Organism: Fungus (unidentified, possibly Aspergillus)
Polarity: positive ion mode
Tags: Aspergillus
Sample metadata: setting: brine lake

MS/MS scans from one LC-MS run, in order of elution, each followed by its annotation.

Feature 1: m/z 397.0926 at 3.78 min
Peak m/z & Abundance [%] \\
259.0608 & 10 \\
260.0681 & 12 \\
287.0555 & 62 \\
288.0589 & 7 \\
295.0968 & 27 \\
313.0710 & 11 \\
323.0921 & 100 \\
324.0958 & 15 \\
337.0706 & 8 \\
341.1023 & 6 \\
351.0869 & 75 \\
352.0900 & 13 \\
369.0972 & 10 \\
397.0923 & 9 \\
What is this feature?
Peaks explained: 351.0869 C20H15O6+, 323.0921 C19H15O5+, 295.0968 C18H15O4+, 287.0555 C15H11O6+. Ion C21H17O8+, likely [M+H]+ of C21H16O8; structure open.
Candidates for C21H16O8 [M+H]+, with the chance of each: CC1=CC(=O)C2(O)C(=O)C3=C(O)C(=O)C4=C(Oc5cc(C)cc(O)c5O4)C3(C)C12 0.26; CC1=CC(=O)C2(O)C(=O)C3=C(O)C(=O)C4=C(Oc5c(O)cc(C)cc5O4)C3(C)C12 0.17; not listed 0.57

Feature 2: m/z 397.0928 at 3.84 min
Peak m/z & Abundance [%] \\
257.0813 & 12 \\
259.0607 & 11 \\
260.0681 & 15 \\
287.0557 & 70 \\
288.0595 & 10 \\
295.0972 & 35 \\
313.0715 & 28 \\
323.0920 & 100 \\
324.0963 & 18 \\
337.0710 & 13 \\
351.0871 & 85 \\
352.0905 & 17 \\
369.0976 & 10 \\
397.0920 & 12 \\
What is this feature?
Ion C21H17O8+, likely [M+H]+ of C21H16O8; structure open.
Candidates for C21H16O8 [M+H]+, with the chance of each: CC1=CC(=O)C2(O)C(=O)C3=C(O)C(=O)C4=C(Oc5cc(C)cc(O)c5O4)C3(C)C12 0.26; CC1=CC(=O)C2(O)C(=O)C3=C(O)C(=O)C4=C(Oc5c(O)cc(C)cc5O4)C3(C)C12 0.17; not listed 0.57

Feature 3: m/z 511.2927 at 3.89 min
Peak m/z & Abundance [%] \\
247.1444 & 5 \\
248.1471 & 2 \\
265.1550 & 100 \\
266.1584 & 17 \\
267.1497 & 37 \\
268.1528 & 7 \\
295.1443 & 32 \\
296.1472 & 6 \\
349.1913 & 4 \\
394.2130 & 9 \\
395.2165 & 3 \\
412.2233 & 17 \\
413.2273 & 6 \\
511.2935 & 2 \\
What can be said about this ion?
Peaks explained: 412.2233 C23H30N3O4+, 295.1443 C18H19N2O2+, 267.1497 C17H19N2O+, 265.1550 C14H21N2O3+. Ion C28H39N4O5+, likely [M+H]+ of C28H38N4O5; structure open. Likely class: Polypeptides.
Candidates for C28H38N4O5 [M+H]+, with the chance of each: CC(C)C(N)C(=O)NC(Cc1ccccc1)C(=O)NC(Cc1ccccc1)C(=O)NC(C(=O)O)C(C)C (in silico) 0.22; not listed 0.78

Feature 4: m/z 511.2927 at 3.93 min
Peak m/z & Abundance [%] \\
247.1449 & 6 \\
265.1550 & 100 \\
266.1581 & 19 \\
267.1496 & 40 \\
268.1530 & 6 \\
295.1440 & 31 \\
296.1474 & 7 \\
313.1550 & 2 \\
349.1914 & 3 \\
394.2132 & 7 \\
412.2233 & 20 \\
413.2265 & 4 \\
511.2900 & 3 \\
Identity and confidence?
Peaks explained: 412.2233 C23H30N3O4+, 295.1440 C18H19N2O2+, 267.1496 C17H19N2O+, 265.1550 C14H21N2O3+. Ion C28H39N4O5+, likely [M+H]+ of C28H38N4O5; structure open. Likely class: Polypeptides.
Candidates for C28H38N4O5 [M+H]+, with the chance of each: CC(C)C(N)C(=O)NC(Cc1ccccc1)C(=O)NC(Cc1ccccc1)C(=O)NC(C(=O)O)C(C)C (in silico) 0.22; not listed 0.78

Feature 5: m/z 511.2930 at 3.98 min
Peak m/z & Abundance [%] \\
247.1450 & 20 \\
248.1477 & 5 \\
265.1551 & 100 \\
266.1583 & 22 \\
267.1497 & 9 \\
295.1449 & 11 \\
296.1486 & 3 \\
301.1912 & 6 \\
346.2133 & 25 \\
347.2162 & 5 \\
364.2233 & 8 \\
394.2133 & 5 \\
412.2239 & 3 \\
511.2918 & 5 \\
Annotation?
Peaks explained: 346.2133 C19H28N3O3+, 295.1449 C18H19N2O2+, 265.1551 C14H21N2O3+, 247.1450 C14H19N2O2+. Ion C28H39N4O5+, likely [M+H]+ of C28H38N4O5; structure open. Likely class: Polypeptides.
Candidates for C28H38N4O5 [M+H]+, with the chance of each: CC(C)C(N)C(=O)NC(Cc1ccccc1)C(=O)NC(Cc1ccccc1)C(=O)NC(C(=O)O)C(C)C (in silico) 0.22; not listed 0.78

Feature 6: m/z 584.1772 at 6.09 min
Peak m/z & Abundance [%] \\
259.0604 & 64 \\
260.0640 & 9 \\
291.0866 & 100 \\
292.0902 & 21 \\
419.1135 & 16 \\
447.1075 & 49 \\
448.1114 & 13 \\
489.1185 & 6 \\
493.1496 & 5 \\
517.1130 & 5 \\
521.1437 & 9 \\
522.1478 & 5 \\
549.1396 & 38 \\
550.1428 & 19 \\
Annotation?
Peaks explained: 549.1396 C29H25O11+, 521.1437 C28H25O10+, 447.1075 C25H19O8+, 419.1135 C24H19O7+, 291.0866 C15H15O6+, 259.0604 C14H11O5+. Ion C29H30NO12+, likely [M+NH4]+ of C29H26O12; structure open.

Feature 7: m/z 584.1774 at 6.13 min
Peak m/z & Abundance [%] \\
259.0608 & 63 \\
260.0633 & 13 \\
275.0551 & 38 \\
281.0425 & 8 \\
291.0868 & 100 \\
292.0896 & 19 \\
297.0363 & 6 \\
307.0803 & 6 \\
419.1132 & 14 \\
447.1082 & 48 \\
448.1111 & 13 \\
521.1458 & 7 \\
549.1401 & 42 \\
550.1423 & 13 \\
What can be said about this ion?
Fragment formulas: 549.1401 C29H25O11+, 447.1082 C25H19O8+, 291.0868 C15H15O6+, 259.0608 C14H11O5+. Ion C29H30NO12+, likely [M+NH4]+ of C29H26O12; structure open.
